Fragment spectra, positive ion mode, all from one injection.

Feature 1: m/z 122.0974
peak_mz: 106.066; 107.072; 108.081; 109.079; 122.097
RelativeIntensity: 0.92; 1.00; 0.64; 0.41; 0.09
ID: Ion C8H12N+, likely [M+H]+ of C8H11N; structure open. RT 7.4 min.
Peak formulas, by exact mass: 106.066 C7H8N+ (CH4 lost); 108.081 C7H10N+ (CH2 lost); 122.097 precursor
Ranked candidates for C8H11N [M+H]+: N,N-Dimethylaniline, CN(C)c1ccccc1, p=0.48; not listed, p=0.52

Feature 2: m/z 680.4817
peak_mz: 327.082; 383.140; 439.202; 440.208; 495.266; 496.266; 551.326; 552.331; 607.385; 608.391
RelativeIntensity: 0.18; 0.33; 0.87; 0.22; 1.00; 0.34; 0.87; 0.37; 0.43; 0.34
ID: Ion formula C42H67NO4P+; adduct and structure open. RT 8.0 min.
Peak formulas, by exact mass: 383.140 C22H24O4P+; 439.202 C26H32O4P+; 495.266 C30H40O4P+; 551.326 C34H48O4P+; 607.385 C38H56O4P+ (C4H11N lost); 608.391 C37H55NO4P+ (C5H12 lost)

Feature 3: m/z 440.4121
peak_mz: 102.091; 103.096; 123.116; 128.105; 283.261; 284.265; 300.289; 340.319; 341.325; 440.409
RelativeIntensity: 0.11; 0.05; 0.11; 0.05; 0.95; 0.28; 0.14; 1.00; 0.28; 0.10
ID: Ion C27H54NO3+, likely [M+H]+ of C27H53NO3; structure open. RT 6.0 min.
Peak formulas, by exact mass: 102.091 C5H12NO+; 123.116 C9H15+; 128.105 C7H14NO+; 283.261 C18H35O2+; 300.289 C18H38NO2+; 340.319 C21H42NO2+; 440.409 precursor
Ranked candidates for C27H53NO3 [M+H]+: CCCCCCCCCCCCCCCC(=O)OCCN1C(C)(C)CC(O)CC1(C)C (in silico), p=0.21; not listed, p=0.79

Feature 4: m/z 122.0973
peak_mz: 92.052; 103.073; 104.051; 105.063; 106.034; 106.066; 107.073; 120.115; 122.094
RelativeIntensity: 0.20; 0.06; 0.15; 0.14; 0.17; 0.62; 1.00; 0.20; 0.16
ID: Ion C8H12N+, likely [M+H]+ of C8H11N; structure open. RT 8.9 min.
Peak formulas, by exact mass: 106.066 C7H8N+ (CH4 lost); 122.094 precursor

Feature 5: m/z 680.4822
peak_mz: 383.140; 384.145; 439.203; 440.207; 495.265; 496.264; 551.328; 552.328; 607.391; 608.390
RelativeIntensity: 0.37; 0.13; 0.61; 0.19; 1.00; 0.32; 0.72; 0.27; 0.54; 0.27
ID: Ion formula C42H67NO4P+; adduct and structure open. RT 8.0 min.
Peak formulas, by exact mass: 383.140 C22H24O4P+; 439.203 C26H32O4P+; 495.265 C30H40O4P+; 496.264 C29H39NO4P+; 551.328 C34H48O4P+; 607.391 C38H56O4P+ (C4H11N lost); 608.390 C37H55NO4P+ (C5H12 lost)

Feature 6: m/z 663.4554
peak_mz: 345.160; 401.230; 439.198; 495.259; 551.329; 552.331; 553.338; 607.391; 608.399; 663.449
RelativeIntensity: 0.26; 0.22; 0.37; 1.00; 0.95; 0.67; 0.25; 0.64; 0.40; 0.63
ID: Ion formula C42H64O4P+; adduct and structure open. RT 9.1 min.
Peak formulas, by exact mass: 439.198 C26H32O4P+; 495.259 C30H40O4P+; 551.329 C34H48O4P+; 553.338 C34H50O4P+; 607.391 C38H56O4P+ (C4H8 lost); 663.449 precursor
Ranked candidates for C42H63O4P [M+H]+: Tris(2,4-di-tert-butylphenyl)phosphate, CC(C)(C)c1ccc(OP(=O)(Oc2ccc(C(C)(C)C)cc2C(C)(C)C)Oc2ccc(C(C)(C)C)cc2C(C)(C)C)c(C(C)(C)C)c1, p=0.43; tris(2,6-ditert-butylphenyl) phosphate, CC(C)(C)c1cccc(C(C)(C)C)c1OP(=O)(Oc1c(C(C)(C)C)cccc1C(C)(C)C)Oc1c(C(C)(C)C)cccc1C(C)(C)C, p=0.09; tris(2,5-ditert-butylphenyl) phosphate, CC(C)(C)c1ccc(C(C)(C)C)c(OP(=O)(Oc2cc(C(C)(C)C)ccc2C(C)(C)C)Oc2cc(C(C)(C)C)ccc2C(C)(C)C)c1, p=0.03; not listed, p=0.45

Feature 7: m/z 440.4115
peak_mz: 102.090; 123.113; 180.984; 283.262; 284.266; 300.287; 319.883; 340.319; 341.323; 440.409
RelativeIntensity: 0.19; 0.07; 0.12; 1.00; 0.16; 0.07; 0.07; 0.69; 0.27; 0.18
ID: Ion C27H54NO3+, likely [M+H]+ of C27H53NO3; structure open. Likely class: Fatty Acyls. RT 6.0 min.
Peak formulas, by exact mass: 102.090 C5H12NO+; 283.262 C18H35O2+; 300.287 C18H38NO2+; 340.319 C21H42NO2+; 440.409 precursor
Ranked candidates for C27H53NO3 [M+H]+: CCCCCCCCCCCCCCCC(=O)OCCN1C(C)(C)CC(O)CC1(C)C (in silico), p=0.21; not listed, p=0.79

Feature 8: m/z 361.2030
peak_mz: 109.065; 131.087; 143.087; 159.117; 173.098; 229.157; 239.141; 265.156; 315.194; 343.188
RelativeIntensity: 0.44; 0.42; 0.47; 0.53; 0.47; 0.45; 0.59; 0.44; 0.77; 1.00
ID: Ion formula C21H29O5+; adduct and structure open. RT 3.8 min.
Peak formulas, by exact mass: 109.065 C7H9O+; 131.087 C10H11+; 143.087 C11H11+; 159.117 C12H15+; 229.157 C16H21O+; 239.141 C17H19O+; 265.156 C19H21O+ (C2H8O4 lost); 315.194 C20H27O3+ (CH2O2 lost); 343.188 C21H27O4+ (H2O lost)
Ranked candidates for C21H28O5 [M+H]+: Cortisone, CC12CCC(=O)C=C1CCC1C2C(=O)CC2(C)C1CCC2(O)C(=O)CO, p=0.30; Aldosterone, CC12CCC(=O)C=C1CCC1C2C(O)CC2(C=O)C(C(=O)CO)CCC12, p=0.10; CC(=O)C1(O)CCC2C3CC4OC45CC(=O)CCC5(C)C3C(=O)CC21C, p=0.10; aldosterone hemiacetal, CC12CCC(=O)C=C1CCC1C2C2CC3(C(O)O2)C(C(=O)CO)CCC13, p=0.09; not listed, p=0.41

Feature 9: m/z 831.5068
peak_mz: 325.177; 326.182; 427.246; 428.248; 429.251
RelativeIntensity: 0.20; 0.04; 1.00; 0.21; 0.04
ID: Ion formula C48H72NaO10+; adduct and structure open. RT 5.8 min.

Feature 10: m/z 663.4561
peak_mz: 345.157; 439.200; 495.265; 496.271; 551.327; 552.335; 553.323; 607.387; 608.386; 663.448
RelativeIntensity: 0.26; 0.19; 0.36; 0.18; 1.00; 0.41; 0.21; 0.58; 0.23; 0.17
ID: Ion formula C42H64O4P+; adduct and structure open. RT 9.2 min.
Peak formulas, by exact mass: 345.157 C20H26O3P+; 439.200 C26H32O4P+; 495.265 C30H40O4P+; 551.327 C34H48O4P+; 607.387 C38H56O4P+ (C4H8 lost); 663.448 precursor
Ranked candidates for C42H63O4P [M+H]+: Tris(2,4-di-tert-butylphenyl)phosphate, CC(C)(C)c1ccc(OP(=O)(Oc2ccc(C(C)(C)C)cc2C(C)(C)C)Oc2ccc(C(C)(C)C)cc2C(C)(C)C)c(C(C)(C)C)c1, p=0.18; tris(2,5-ditert-butylphenyl) phosphate, CC(C)(C)c1ccc(C(C)(C)C)c(OP(=O)(Oc2cc(C(C)(C)C)ccc2C(C)(C)C)Oc2cc(C(C)(C)C)ccc2C(C)(C)C)c1, p=0.03; not listed, p=0.79

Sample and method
MS platform: maXis
Preparation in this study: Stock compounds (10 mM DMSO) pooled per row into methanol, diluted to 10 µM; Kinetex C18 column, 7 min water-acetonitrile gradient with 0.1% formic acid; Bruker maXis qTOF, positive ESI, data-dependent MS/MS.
Sample: dose: 10 µM; run type: standard; extract: methanol
Data set: NIH Pharmacologically Active Library
Accession: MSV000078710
